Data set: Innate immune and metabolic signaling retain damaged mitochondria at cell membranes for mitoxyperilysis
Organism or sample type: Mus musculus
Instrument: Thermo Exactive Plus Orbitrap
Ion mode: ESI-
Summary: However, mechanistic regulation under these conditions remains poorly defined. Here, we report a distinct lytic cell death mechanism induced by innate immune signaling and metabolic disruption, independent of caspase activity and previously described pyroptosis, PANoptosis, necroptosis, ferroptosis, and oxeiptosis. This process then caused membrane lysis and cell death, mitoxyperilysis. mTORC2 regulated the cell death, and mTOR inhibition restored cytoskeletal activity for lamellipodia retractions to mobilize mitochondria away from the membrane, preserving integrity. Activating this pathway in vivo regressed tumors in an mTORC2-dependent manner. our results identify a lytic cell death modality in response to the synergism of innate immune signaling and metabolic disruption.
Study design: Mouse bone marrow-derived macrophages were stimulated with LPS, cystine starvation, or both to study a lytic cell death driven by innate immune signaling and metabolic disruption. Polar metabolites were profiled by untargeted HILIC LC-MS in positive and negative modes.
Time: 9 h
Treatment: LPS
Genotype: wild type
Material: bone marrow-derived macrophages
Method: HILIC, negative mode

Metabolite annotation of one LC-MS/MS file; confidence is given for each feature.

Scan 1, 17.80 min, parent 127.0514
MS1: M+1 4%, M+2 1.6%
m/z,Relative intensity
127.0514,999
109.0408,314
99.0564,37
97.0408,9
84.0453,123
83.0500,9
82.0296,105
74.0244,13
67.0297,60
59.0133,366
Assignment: The ion is C5H7N2O2-.
Assigned peaks: 59.0133 C2H3O2- (C3H4N2 lost); 67.0297 C3H3N2- (C2H4O2 lost); 82.0296 C4H4NO- (CH3NO lost); 84.0453 C4H6NO- (HNCO lost); 99.0564 C4H7N2O- (CO lost); 109.0408 C5H5N2O- (H2O lost); 127.0514 precursor

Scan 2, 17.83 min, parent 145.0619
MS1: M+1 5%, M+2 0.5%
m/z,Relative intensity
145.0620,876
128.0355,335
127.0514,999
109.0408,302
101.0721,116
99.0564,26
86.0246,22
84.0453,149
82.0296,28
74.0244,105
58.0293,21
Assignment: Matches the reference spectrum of Glutamine. Formula C5H10N2O3, ion [M-H]-, structure N=C(O)CCC(N)C(=O)O. The spectrum does not separate it from Ala-gly (CC(N)C(=O)NCC(=O)O).
Assigned peaks: 74.0244 C2H4NO2- (C3H5NO lost); 84.0453 C4H6NO- (CH3NO2 lost); 101.0721 C4H9N2O- (CO2 lost); 109.0408 C5H5N2O- (2 H2O lost); 127.0514 C5H7N2O2- (H2O lost); 128.0355 C5H6NO3- (NH3 lost); 145.0620 precursor

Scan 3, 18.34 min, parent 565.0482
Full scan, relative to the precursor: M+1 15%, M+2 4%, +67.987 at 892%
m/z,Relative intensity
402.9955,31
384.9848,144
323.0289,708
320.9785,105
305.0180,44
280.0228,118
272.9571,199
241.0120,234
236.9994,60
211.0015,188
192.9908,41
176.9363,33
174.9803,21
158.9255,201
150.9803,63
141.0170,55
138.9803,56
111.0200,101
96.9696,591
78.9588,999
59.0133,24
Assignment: Putatively Uridine diphosphate glucose (C15H24N2O17P2, [M-H]-): O=c1ccn(C2OC(COP(=O)(O)OP(=O)(O)OC3OC(CO)C(O)C(O)C3O)C(O)C2O)c(=O)[nH]1 Regioisomers cannot be ruled out by MS2.
Assigned peaks: 78.9588 O3P-; 96.9696 H2O4P-; 111.0200 C4H3N2O2-; 138.9803 C2H4O5P-; 150.9803 C3H4O5P-; 174.9803 C5H4O5P-; 192.9908 C5H6O6P-; 211.0015 C5H8O7P-; 241.0120 C6H10O8P-; 272.9571 C5H7O9P2-; 280.0228 C8H11NO8P-; 305.0180 C9H10N2O8P-; 320.9785 C6H11O11P2-; 323.0289 C9H12N2O9P-; 384.9848 C9H11N2O11P2-; 402.9955 C9H13N2O12P2-

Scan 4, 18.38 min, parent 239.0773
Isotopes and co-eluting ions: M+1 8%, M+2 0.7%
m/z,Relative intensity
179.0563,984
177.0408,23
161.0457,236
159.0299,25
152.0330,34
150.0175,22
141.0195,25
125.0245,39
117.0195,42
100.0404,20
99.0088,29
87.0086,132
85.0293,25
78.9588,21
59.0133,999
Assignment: The ion is C8H15O8-. Likely class: Organooxygen compounds.
Assigned peaks: 59.0133 C2H3O2-; 87.0086 C3H3O3-; 117.0195 C4H5O4-; 161.0457 C6H9O5- (C2H6O3 lost); 179.0563 C6H11O6- (C2H4O2 lost)

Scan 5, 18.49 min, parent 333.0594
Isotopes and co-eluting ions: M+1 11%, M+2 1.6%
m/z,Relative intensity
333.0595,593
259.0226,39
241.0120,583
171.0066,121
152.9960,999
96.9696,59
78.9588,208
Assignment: C9H18O11P-; most likely C9H19O11P as [M-H]-. No structure assigned.
Chance of each structure for C9H19O11P [M-H]-: 0.49 Glycerylphosphoinositol, O=P(O)(OCC(O)CO)OC1C(O)C(O)C(O)C(O)C1O; 0.07 O=P(O)(OCC(O)CO)OC1OC(CO)C(O)C(O)C1O; 0.03 O=P(O)(OC(CO)CO)OC1C(O)C(O)C(O)C(O)C1O (in silico); 0.41 other
Assigned peaks: 78.9588 O3P-; 96.9696 H2O4P-; 152.9960 C3H6O5P-; 171.0066 C3H8O6P-; 241.0120 C6H10O8P- (C3H8O3 lost); 333.0595 precursor

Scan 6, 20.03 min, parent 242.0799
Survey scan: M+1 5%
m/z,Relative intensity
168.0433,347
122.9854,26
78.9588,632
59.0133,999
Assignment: The ion is C7H17NO6P-.
Assigned peaks: 59.0133 C2H3O2-; 78.9588 O3P-; 168.0433 C4H11NO4P- (C3H6O2 lost)

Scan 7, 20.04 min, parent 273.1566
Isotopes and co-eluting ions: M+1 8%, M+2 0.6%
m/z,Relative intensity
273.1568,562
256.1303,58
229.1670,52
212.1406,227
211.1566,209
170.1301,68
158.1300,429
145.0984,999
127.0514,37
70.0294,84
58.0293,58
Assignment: The ion is C11H21N4O4-. Likely class: Carboxylic acids and derivatives.
Assigned peaks: 58.0293 C2H4NO-; 70.0294 C3H4NO-; 145.0984 C6H13N2O2-; 158.1300 C7H16N3O-; 170.1301 C8H16N3O-; 211.1566 C10H19N4O- (CH2O3 lost); 212.1406 C10H18N3O2- (CH3NO2 lost); 229.1670 C10H21N4O2- (CO2 lost); 256.1303 C11H18N3O4- (NH3 lost); 273.1568 precursor

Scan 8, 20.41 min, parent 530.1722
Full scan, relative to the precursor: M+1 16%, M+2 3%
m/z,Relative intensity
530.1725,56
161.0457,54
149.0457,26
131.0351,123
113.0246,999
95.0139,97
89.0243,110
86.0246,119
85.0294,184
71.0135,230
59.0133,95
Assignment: The ion is best explained as C19H32NO16-.
Assigned peaks: 59.0133 C2H3O2-; 71.0135 C3H3O2-; 85.0294 C4H5O2-; 86.0246 C3H4NO2-; 89.0243 C3H5O3-; 95.0139 C5H3O2-; 113.0246 C5H5O3-; 131.0351 C5H7O4-; 161.0457 C6H9O5-; 530.1725 precursor

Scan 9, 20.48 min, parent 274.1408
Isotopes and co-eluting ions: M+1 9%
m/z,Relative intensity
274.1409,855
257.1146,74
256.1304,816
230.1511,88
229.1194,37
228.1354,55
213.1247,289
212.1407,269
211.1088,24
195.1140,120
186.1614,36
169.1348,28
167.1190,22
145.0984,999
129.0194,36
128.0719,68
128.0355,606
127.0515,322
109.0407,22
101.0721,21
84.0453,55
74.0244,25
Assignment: The ion is C11H20N3O5-. Likely class: Carboxylic acids and derivatives.
Assigned peaks: 84.0453 C4H6NO-; 127.0515 C5H7N2O2-; 128.0355 C5H6NO3-; 128.0719 C6H10NO2-; 145.0984 C6H13N2O2-; 195.1140 C10H15N2O2- (CH5NO3 lost); 212.1407 C10H18N3O2- (CH2O3 lost); 213.1247 C10H17N2O3- (CH3NO2 lost); 228.1354 C10H18N3O3- (CH2O2 lost); 230.1511 C10H20N3O3- (CO2 lost); 256.1304 C11H18N3O4- (H2O lost); 257.1146 C11H17N2O5- (NH3 lost); 274.1409 precursor

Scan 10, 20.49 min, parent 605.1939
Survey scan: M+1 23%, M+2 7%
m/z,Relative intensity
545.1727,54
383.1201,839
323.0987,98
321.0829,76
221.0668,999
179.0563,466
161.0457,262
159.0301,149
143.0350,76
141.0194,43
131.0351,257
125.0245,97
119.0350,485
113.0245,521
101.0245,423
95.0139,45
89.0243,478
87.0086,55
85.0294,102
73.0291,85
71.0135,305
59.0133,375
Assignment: The ion is C22H37O19-.
Assigned peaks: 59.0133 C2H3O2-; 71.0135 C3H3O2-; 73.0291 C3H5O2-; 85.0294 C4H5O2-; 87.0086 C3H3O3-; 89.0243 C3H5O3-; 95.0139 C5H3O2-; 101.0245 C4H5O3-; 113.0245 C5H5O3-; 119.0350 C4H7O4-; 125.0245 C6H5O3-; 131.0351 C5H7O4-; 141.0194 C6H5O4-; 143.0350 C6H7O4-; 159.0301 C6H7O5-; 161.0457 C6H9O5-; 179.0563 C6H11O6-; 221.0668 C8H13O7-; 321.0829 C12H17O10-; 323.0987 C12H19O10-; 383.1201 C14H23O12-; 545.1727 C20H33O17- (C2H4O2 lost)

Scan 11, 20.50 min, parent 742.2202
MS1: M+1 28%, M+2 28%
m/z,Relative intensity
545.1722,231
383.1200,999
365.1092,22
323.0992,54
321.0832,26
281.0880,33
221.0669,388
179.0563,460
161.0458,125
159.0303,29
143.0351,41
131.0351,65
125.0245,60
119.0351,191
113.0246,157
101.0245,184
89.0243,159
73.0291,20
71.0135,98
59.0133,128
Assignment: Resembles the [M+Cl]- spectrum of Gal.beta.1-4GlcNAc (CC(=O)NC1C(O)OC(CO)C(OC2OC(CO)C(O)C(O)C2O)C1O, m/z 418.1122); the precursor differs by +C12H20O10. So [M+Cl]- of C26H45NO21. Suggests two hexoses added. The scaffold is a hypothesis.
Assigned peaks: 59.0133 C2H3O2-; 71.0135 C3H3O2-; 73.0291 C3H5O2-; 89.0243 C3H5O3-; 101.0245 C4H5O3-; 113.0246 C5H5O3-; 119.0351 C4H7O4-; 131.0351 C5H7O4-; 143.0351 C6H7O4-; 161.0458 C6H9O5-; 179.0563 C6H11O6-; 221.0669 C8H13O7-; 545.1722 C20H33O17-

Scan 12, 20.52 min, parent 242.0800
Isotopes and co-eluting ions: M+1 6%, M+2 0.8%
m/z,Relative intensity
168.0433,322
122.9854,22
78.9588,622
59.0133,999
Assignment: The ion is C7H17NO6P-.
Assigned peaks: 59.0133 C2H3O2-; 78.9588 O3P-; 168.0433 C4H11NO4P- (C3H6O2 lost)
